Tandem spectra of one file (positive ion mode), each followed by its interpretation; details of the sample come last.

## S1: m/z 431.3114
small, <8%: 79.0548 [C6H7+] 91.0543 [C7H7+] 120.0656 [C4H10NO3+] 131.0855 [C10H11+] 135.0804 [C9H11O+] 135.1170 [C10H15+] 145.1010 [C11H13+] 149.0960 [C10H13O+] 163.0723 [C5H11N2O4+]
medium, 8-33%: 81.0705 [C6H9+] 93.0704 [C7H9+] 95.0860 [C7H11+] 105.0701 [C8H9+] 107.0859 [C8H11+] 109.0650 [C7H9O+] 109.1016 [C8H13+] 116.0346 [C4H6NO3+] 119.0857 [C9H11+] 121.1014 133.1015 159.0765 [C6H11N2O3+] 280.2635 [C18H34NO+] 298.2740 [C18H36NO2+] 395.2919 [C22H39N2O4+ (2 H2O lost)]
large, >33%: 106.0502 [C3H8NO3+] 145.0608 [C5H9N2O3+] 326.2689 [C19H36NO3+] 413.3015 [C22H41N2O5+ (H2O lost)]
Interpretation: Ion C22H43N2O6+, likely [M+H]+ of C22H42N2O6; structure open. RT = 10.2 min

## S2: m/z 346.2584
medium, 8-33%: 83.0862 [C6H11+] 93.0705 [C7H9+] 107.0860 [C8H11+] 109.1015 [C8H13+] 119.0859 [C9H11+] 121.1014 123.1171 [C9H15+] 131.0858 [C10H11+] 133.1014 135.1169 [C10H15+] 137.0963 [C9H13O+] 139.0754 [C8H11O2+] 145.1011 [C11H13+] 153.0911 [C9H13O2+] 203.1797 [C15H23+] 221.1898 [C15H25O+] 237.1846 [C15H25O2+] 247.1692 [C16H23O2+ (C2H13NO3 lost)] 253.2168 [C16H29O2+ (C2H7NO3 lost)] 265.1800 [C16H25O3+ (C2H11NO2 lost)] 279.1959 [C17H27O3+ (CH9NO2 lost)] 283.1908 [C16H27O4+ (C2H9NO lost)] 297.2072 [C17H29O4+ (CH7NO lost)]
large, >33%: 81.0705 [C6H9+] 95.0860 [C7H11+] 201.1638 [C15H21+] 219.1743 [C15H23O+] 251.2005 [C16H27O2+ (C2H9NO3 lost)]
Interpretation: Ion C18H36NO5+, likely [M+NH4]+ of C18H32O5; structure open. RT = 10.2 min

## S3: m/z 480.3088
small, <8%: 79.0549 [C6H7+] 91.0546 [C7H7+] 95.0497 [C6H7O+] 97.0652 [C6H9O+] 97.1018 [C7H13+] 105.0703 [C8H9+] 107.0860 [C8H11+] 109.0651 [C7H9O+] 119.0856 [C9H11+] 123.0804 [C8H11O+] 131.0855 [C10H11+] 133.1014 135.0809 [C9H11O+] 135.1168 [C10H15+] 143.0858 [C11H11+] 145.1015 [C11H13+] 149.0961 [C10H13O+] 155.0103 [C3H8O5P+] 165.0909 265.2527 [C18H33O+]
medium, 8-33%: 81.0705 [C6H9+] 83.0861 [C6H11+] 93.0704 [C7H9+] 95.0860 [C7H11+] 109.1015 [C8H13+] 121.1015 308.2941 [C20H38NO+]
large, >33%: 339.2892 [C21H39O3+]
Interpretation: lysophosphatidylethanolamine; LPE 18:1; C23H46NO7P; [M+H]+. Double-bond position and branching are not determined. RT = 10.3 min

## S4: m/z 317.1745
medium, 8-33%: 79.0549 [C6H7+] 81.0705 [C6H9+] 91.0547 [C7H7+] 93.0704 [C7H9+] 95.0861 [C7H11+] 97.0653 [C6H9O+] 105.0703 [C8H9+] 107.0859 [C8H11+] 109.0652 [C7H9O+] 109.1016 [C8H13+] 117.0702 [C9H9+] 119.0858 [C9H11+] 121.1015 131.0857 [C10H11+] 133.1013 135.0442 [C8H7O2+] 135.0804 [C9H11O+] 145.1013 [C11H13+] 147.0804 [C10H11O+] 149.0962 [C10H13O+] 159.1168 [C12H15+] 161.0960 [C11H13O+] 169.1012 [C13H13+] 271.2055 285.1484 299.2007 317.1738 [precursor]
large, >33%: 257.1535
Interpretation: Level 3: related to the [M+H]+ ion of 4-Androsten-11beta-ol-3,17-dione, CC12CC(O)C3C(CCC4=CC(=O)CCC43C)C1CCC2=O, with +O -H2 (+13.9793 Da). That gives C19H24O4 ([M+H]+). Treat the relationship as a lead only. RT = 10.3 min

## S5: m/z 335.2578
small, <8%: 79.0549 [C6H7+] 91.0548 [C7H7+] 109.0651 [C7H9O+] 131.0857 [C10H11+] 135.0806 [C9H11O+] 159.1167 [C12H15+] 161.1323 [C12H17+] 303.1980 317.2110
medium, 8-33%: 81.0705 [C6H9+] 89.0603 93.0704 [C7H9+] 95.0861 [C7H11+] 105.0703 [C8H9+] 107.0859 [C8H11+] 109.1016 [C8H13+] 119.0858 [C9H11+] 121.1014 133.1013 135.1169 [C10H15+] 145.1013 [C11H13+] 147.1168 [C11H15+] 149.0962 [C10H13O+] 151.1117 [C10H15O+] 163.1118 [C11H15O+] 275.2369 [C19H31O+ (C2H4O2 lost)] 335.2580 [precursor]
large, >33%: 303.2316 [C20H31O2+ (CH4O lost)]
Interpretation: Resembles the [M+H]+ spectrum of 6-Oxocativic acid (CC1=CC(=O)C2C(C)(C)CCCC2(C)C1CCC(C)CC(=O)O, m/z 321.2424); the precursor differs by +CH2. Ion C21H35O3+, neutral C21H34O3. The formula is firmer than the structure. RT = 10.3 min

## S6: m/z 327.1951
medium, 8-33%: 161.0959 [C11H13O+] 169.1011 [C13H13+]
large, >33%: 79.0548 [C6H7+] 81.0705 [C6H9+] 91.0547 [C7H7+] 93.0704 [C7H9+] 95.0860 [C7H11+] 105.0703 [C8H9+] 107.0859 [C8H11+] 109.0651 [C7H9O+] 109.1016 [C8H13+] 117.0702 [C9H9+] 119.0858 [C9H11+] 121.1014 129.0700 [C10H9+] 131.0855 [C10H11+] 133.1013 137.0961 [C9H13O+] 143.0854 [C11H11+] 145.1011 [C11H13+] 147.0804 [C10H11O+] 155.0856 [C12H11+] 157.1013 [C12H13+] 171.1168 [C13H15+] 183.1168 [C14H15+] 211.1118 [C15H15O+] 295.1668 327.1949 [precursor]
Interpretation: Composition C21H27O3+; not identified further. RT = 10.4 min

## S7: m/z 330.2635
small, <8%: 79.0549 [C6H7+] 97.0652 [C6H9O+] 111.1171 [C8H15+] 123.1170 [C9H15+] 127.0576 186.1311 237.2211 [C16H29O+ (C2H7NO3 lost)] 252.2318 [C16H30NO+ (C2H6O3 lost)] 281.2103 330.2621 [precursor]
medium, 8-33%: 81.0705 [C6H9+] 83.0861 [C6H11+] 93.0704 [C7H9+] 95.0860 [C7H11+] 97.1016 [C7H13+] 107.0859 [C8H11+] 109.1015 [C8H13+] 121.1014 135.1169 [C10H15+] 149.1325 [C11H17+] 219.2107 [C16H27+] 229.1256 246.1521 270.1883
large, >33%: 76.0399 [C2H6NO2+] 90.0555 [C3H8NO2+] 169.1045 312.2532 [C18H34NO3+ (H2O lost)]
Interpretation: Ion C18H36NO4+, likely [M+H]+ of C18H35NO4; structure open. RT = 10.4 min

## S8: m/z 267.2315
small, <8%: 81.0705 [C6H9+] 83.0861 [C6H11+] 91.0549 [C7H7+] 93.0704 [C7H9+] 97.1016 [C7H13+] 105.0703 [C8H9+] 109.0652 [C7H9O+] 119.0859 [C9H11+] 123.0807 [C8H11O+] 125.0961 [C8H13O+] 127.1119 [C8H15O+] 133.1014 147.1170 151.1483 [C11H19+] 161.1325 175.1483 189.1639 [C14H21+ (C3H10O2 lost)] 191.1793 [C14H23+ (C3H8O2 lost)] 231.2102 [C17H27+ (2 H2O lost)] 235.1692
medium, 8-33%: 85.0654 [C5H9O+] 95.0861 [C7H11+] 107.0858 [C8H11+] 109.1015 [C8H13+] 121.1014 123.1171 [C9H15+] 135.1170 [C10H15+]
large, >33%: 267.2318 [precursor]
Interpretation: Ion C17H31O2+, likely [M+H]+ of C17H30O2; structure open. RT = 10.4 min

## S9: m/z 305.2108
medium, 8-33%: 79.0549 [C6H7+] 81.0705 [C6H9+] 91.0548 [C7H7+] 93.0705 [C7H9+] 95.0861 [C7H11+] 105.0703 [C8H9+] 107.0859 [C8H11+] 109.0651 [C7H9O+] 109.1015 [C8H13+] 111.0444 119.0857 [C9H11+] 121.1015 131.0857 [C10H11+] 133.1014 135.0804 [C9H11O+] 137.0960 [C9H13O+] 145.1012 [C11H13+] 147.1169 [C11H15+] 157.1012 [C12H13+] 159.1169 [C12H15+] 161.0961 [C11H13O+] 163.1120 [C11H15O+] 171.1168 [C13H15+] 175.1118 [C12H15O+] 245.1532 273.1855
large, >33%: 137.0598 [C8H9O2+] 305.2118 [precursor]
Interpretation: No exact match. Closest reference: FA 18:4;O ([M+H-H2O]+ 275.2006), shifted by +30.0106 (+CH2O). That gives C19H29O3+. The formula is firmer than the structure. RT = 10.5 min

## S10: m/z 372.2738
small, <8%: 81.0705 [C6H9+] 91.0584 95.0860 [C7H11+] 107.0858 109.0653 109.1015 [C8H13+] 111.0444 [C6H7O2+] 121.1014 125.0599 133.1013 147.1170 [C11H15+] 149.1326 161.0961 [C11H13O+] 161.1327 [C12H17+] 163.1118 175.1120 [C12H15O+] 175.1479 179.1065 231.2106 [C17H27+] 241.1951 286.0096 337.2378 356.0712
medium, 8-33%: 259.2057 [C18H27O+] 277.2162 [C18H29O2+ (C2H9NO3 lost)]
large, >33%: 137.0598 [C8H9O2+] 305.2110 [C19H29O3+ (CH9NO2 lost)] 323.2217 [C19H31O4+ (CH7NO lost)]
Interpretation: Ion C20H38NO5+, likely [M+NH4]+ of C20H34O5; structure open. RT = 10.5 min.
Chance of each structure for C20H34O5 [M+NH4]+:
COC(=O)CCCCCCCCCCCCC1(O)OC(=O)C(C)=C1C (8%)
COC1(CCCCCCCCCCCCC(=O)O)OC(=O)C(C)=C1C (in silico) (7%)
none of these (85%)

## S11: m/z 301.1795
medium, 8-33%: 79.0548 [C6H7+] 81.0705 [C6H9+] 91.0547 [C7H7+] 93.0704 [C7H9+] 95.0860 [C7H11+] 105.0703 [C8H9+] 107.0858 [C8H11+] 117.0701 [C9H9+] 119.0858 [C9H11+] 121.1014 131.0857 [C10H11+] 133.1013 157.1012 [C12H13+] 159.1169 [C12H15+] 171.1167 [C13H15+] 173.1325 [C13H17+] 183.1167 [C14H15+] 195.1170 [C15H15+] 208.1246 [C16H16+•] 209.1322 [C16H17+ (C3H8O3 lost)] 223.1483 [C17H19+ (C2H6O3 lost)] 241.1584 [C17H21O+ (C2H4O2 lost)] 251.1429 [C18H19O+ (CH6O2 lost)] 283.2057 301.1799 [precursor]
large, >33%: 145.1012 [C11H13+] 199.1482 [C15H19+] 269.1535 [C18H21O2+ (CH4O lost)]
Interpretation: Composition C19H25O3+; not identified further. RT = 10.6 min

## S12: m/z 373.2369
medium, 8-33%: 109.1015 [C8H13+] 121.0649 [C8H9O+] 129.0697 [C10H9+] 133.0652 [C9H9O+] 145.1013 [C11H13+] 147.1168 [C11H15+] 149.0960 [C10H13O+] 151.1115 [C10H15O+] 157.1013 [C12H13+] 173.1329 [C13H17+] 199.1115 [C14H15O+]
large, >33%: 79.0549 [C6H7+] 81.0705 [C6H9+] 91.0545 [C7H7+] 93.0703 [C7H9+] 95.0860 [C7H11+] 105.0702 [C8H9+] 107.0860 [C8H11+] 109.0653 [C7H9O+] 117.0700 [C9H9+] 119.0858 [C9H11+] 121.1015 131.0856 [C10H11+] 133.1013 135.0804 [C9H11O+] 143.0858 [C11H11+] 171.1165 [C13H15+] 373.2359 [precursor]
Interpretation: Ion C23H33O4+, likely [M+H]+ of C23H32O4; structure open. RT = 10.6 min.
Chance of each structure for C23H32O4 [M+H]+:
Prorenoate, CC12CCC(=O)C=C1C1CC1C1C2CCC2(C)C1CCC2(O)CCC(=O)O (16%)
CCC=CCC(O)C=CC=CCC=CC=CC(C=O)CC=CCCOC=O (6%)
none of these (78%)

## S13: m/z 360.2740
small, <8%: 81.0705 [C6H9+] 83.0498 [C5H7O+] 83.0862 93.0705 [C7H9+] 107.0858 [C8H11+] 109.0651 [C7H9O+] 109.1014 [C8H13+] 111.0441 119.0860 121.1014 123.1169 133.1013 135.1170 [C10H15+] 149.1326 159.1163 215.1794 233.1901 [C16H25O+] 269.1529 311.1649 343.1912
medium, 8-33%: 95.0860 [C7H11+] 139.0753 [C8H11O2+] 223.2055 [C15H27O+] 251.2003 [C16H27O2+] 261.1849 [C17H25O2+ (C2H13NO3 lost)] 311.2213 [C18H31O4+ (CH7NO lost)]
large, >33%: 279.1953 [C17H27O3+ (C2H11NO2 lost)] 297.2059 [C17H29O4+ (C2H9NO lost)]
Interpretation: Ion C19H38NO5+, likely [M+NH4]+ of C19H34O5; structure open. RT = 10.7 min

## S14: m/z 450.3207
large, >33%: 79.0548 [C6H7+] 81.0704 [C6H9+] 91.0547 [C7H7+] 93.0704 [C7H9+] 95.0861 [C7H11+] 97.0653 [C6H9O+] 105.0703 [C8H9+] 107.0859 [C8H11+] 117.0702 [C9H9+] 119.0858 [C9H11+] 121.1013 129.0700 [C10H9+] 131.0857 [C10H11+] 133.1014 141.0699 [C11H9+] 143.0854 [C11H11+] 145.1011 [C11H13+] 147.0802 [C10H11O+] 147.1167 [C11H15+] 155.0855 [C12H11+] 157.1013 [C12H13+] 159.1168 [C12H15+] 169.1012 [C13H13+] 171.1165 [C13H15+] 181.1011 [C14H13+] 183.1169 [C14H15+] 185.1323 [C14H17+] 195.1172 [C15H15+]
Interpretation: Composition C26H44NO5+; not identified further. RT = 10.7 min

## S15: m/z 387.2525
medium, 8-33%: 123.0806 [C8H11O+] 129.0700 [C10H9+] 157.1010 [C12H13+] 323.1978 355.2255
large, >33%: 79.0549 [C6H7+] 81.0706 [C6H9+] 91.0547 [C7H7+] 93.0704 [C7H9+] 95.0860 [C7H11+] 105.0702 [C8H9+] 107.0495 [C7H7O+] 107.0858 [C8H11+] 109.0651 [C7H9O+] 109.1017 [C8H13+] 117.0702 [C9H9+] 119.0858 [C9H11+] 121.1014 131.0856 [C10H11+] 133.1012 135.0806 [C9H11O+] 143.0854 [C11H11+] 145.1013 [C11H13+] 147.0807 [C10H11O+] 149.0963 [C10H13O+] 159.0803 [C11H11O+] 161.0962 [C11H13O+] 387.2538 [precursor]
Interpretation: Composition C24H35O4+; not identified further. RT = 10.7 min

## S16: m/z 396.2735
medium, 8-33%: 95.0860 [C7H11+] 269.1896 [C19H25O+] 287.2004 [C19H27O2+]
large, >33%: 79.0549 [C6H7+] 81.0706 [C6H9+] 91.0547 [C7H7+] 93.0704 [C7H9+] 105.0703 [C8H9+] 119.0857 [C9H11+] 121.1013 123.0807 [C8H11O+] 131.0856 [C10H11+] 133.1013 145.1011 [C11H13+] 147.1169 [C11H15+] 151.0754 [C9H11O2+] 157.1012 [C12H13+] 159.1169 [C12H15+] 171.1167 [C13H15+] 173.1326 [C13H17+] 175.1117 [C12H15O+] 207.1378 [C13H19O2+] 237.1638 251.1796 [C19H23+] 255.1741 279.1743 [C20H23O+] 297.1848 [C20H25O2+ (C2H13NO3 lost)] 329.2106 [C21H29O3+ (CH9NO2 lost)]
Interpretation: Ion C22H38NO5+, likely [M+NH4]+ of C22H34O5; structure open. RT = 10.7 min

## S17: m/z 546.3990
medium, 8-33%: 81.0705 [C6H9+] 85.1020 [C6H13+] 87.0446 [C4H7O2+] 93.0704 [C7H9+] 95.0861 [C7H11+] 104.1075 105.0701 [C8H9+] 107.0860 [C8H11+] 109.0650 [C7H9O+] 109.1014 [C8H13+] 119.0857 [C9H11+] 131.0855 [C10H11+] 133.1015 135.0806 [C9H11O+] 145.1012 [C11H13+] 147.0801 [C10H11O+] 149.0963 [C10H13O+] 157.1017 [C12H13+] 165.0912 [C10H13O2+] 177.1124 247.2056 [C17H27O+] 291.2316 [C19H31O2+] 403.2328 [C20H35O8+] 529.3759 [C29H53O8+ (NH3 lost)] 546.3982 [precursor]
large, >33%: 89.0603 121.0651 [C8H9O+] 133.0860
Interpretation: Composition C29H56NO8+; not identified further. RT = 10.7 min

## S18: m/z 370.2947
small, <8%: 91.0547 95.0496 [C6H7O+] 118.0864 147.0805 [C10H11O+] 183.1020 209.1172
medium, 8-33%: 85.1018 [C6H13+] 89.0602 93.0704 [C7H9+] 133.0860 139.0754 [C8H11O2+]
large, >33%: 121.0650 [C8H9O+] 165.0910 [C10H13O2+] 227.1277 [C12H19O4+]
Interpretation: Ion C21H40NO4+, likely [M+NH4]+ of C21H36O4; structure open. RT = 10.7 min.
Chance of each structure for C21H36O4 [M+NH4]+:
CCCCCCC(C)(C)c1ccc(OCCOCCOCCO)cc1 (29%)
none of these (71%)

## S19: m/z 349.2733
small, <8%: 79.0548 91.0548 93.0703 [C7H9+] 95.0860 [C7H11+] 105.0703 [C8H9+] 107.0859 [C8H11+] 109.0649 109.1015 [C8H13+] 119.0857 [C9H11+] 123.0807 [C8H11O+] 131.0857 [C10H11+] 135.0805 135.1169 [C10H15+] 145.1012 [C11H13+] 149.0961 [C10H13O+] 151.1119 [C10H15O+] 159.1167 [C12H15+] 161.1323 [C12H17+] 173.1324 [C13H17+] 175.1482 [C13H19+] 349.2746 [precursor]
medium, 8-33%: 81.0705 [C6H9+] 121.1014 133.1013 147.1169 [C11H15+] 163.1118 [C11H15O+] 303.2680 [C21H35O+ (CH2O2 lost)]
large, >33%: 331.2630 [C22H35O2+ (H2O lost)]
Interpretation: Composition C22H37O3+; not identified further. RT = 10.8 min.
Chance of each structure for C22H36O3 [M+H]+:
CC=Cc1oc(CCCCCCCCCCCCC(=O)O)c(C)c1C (in silico) (6%)
CCCC=Cc1oc(CCCCCCCCCCC(=O)O)c(C)c1C (6%)
none of these (88%)

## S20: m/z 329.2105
medium, 8-33%: 117.0703 [C9H9+] 121.0652 [C8H9O+] 129.0700 [C10H9+] 133.0648 [C9H9O+] 145.1013 [C11H13+] 157.1012 [C12H13+] 161.0962 [C11H13O+]
large, >33%: 79.0549 [C6H7+] 81.0705 [C6H9+] 91.0547 [C7H7+] 93.0704 [C7H9+] 95.0860 [C7H11+] 97.0654 [C6H9O+] 101.0601 [C5H9O2+] 105.0703 [C8H9+] 107.0858 [C8H11+] 109.1015 [C8H13+] 119.0855 [C9H11+] 121.1015 129.0549 [C6H9O3+] 131.0858 [C10H11+] 133.1014 143.0858 [C11H11+] 159.1166 [C12H15+] 185.1323 [C14H17+] 187.1115 [C13H15O+] 297.1845 [C20H25O2+ (CH4O lost)] 329.2100 [precursor]
Interpretation: Composition C21H29O3+; not identified further. RT = 10.8 min

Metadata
Source given for the study: environmental samples
Acquired on: Q Exactive
Extract: PPL solid-phase extraction
Material: seawater dissolved organic matter
Study: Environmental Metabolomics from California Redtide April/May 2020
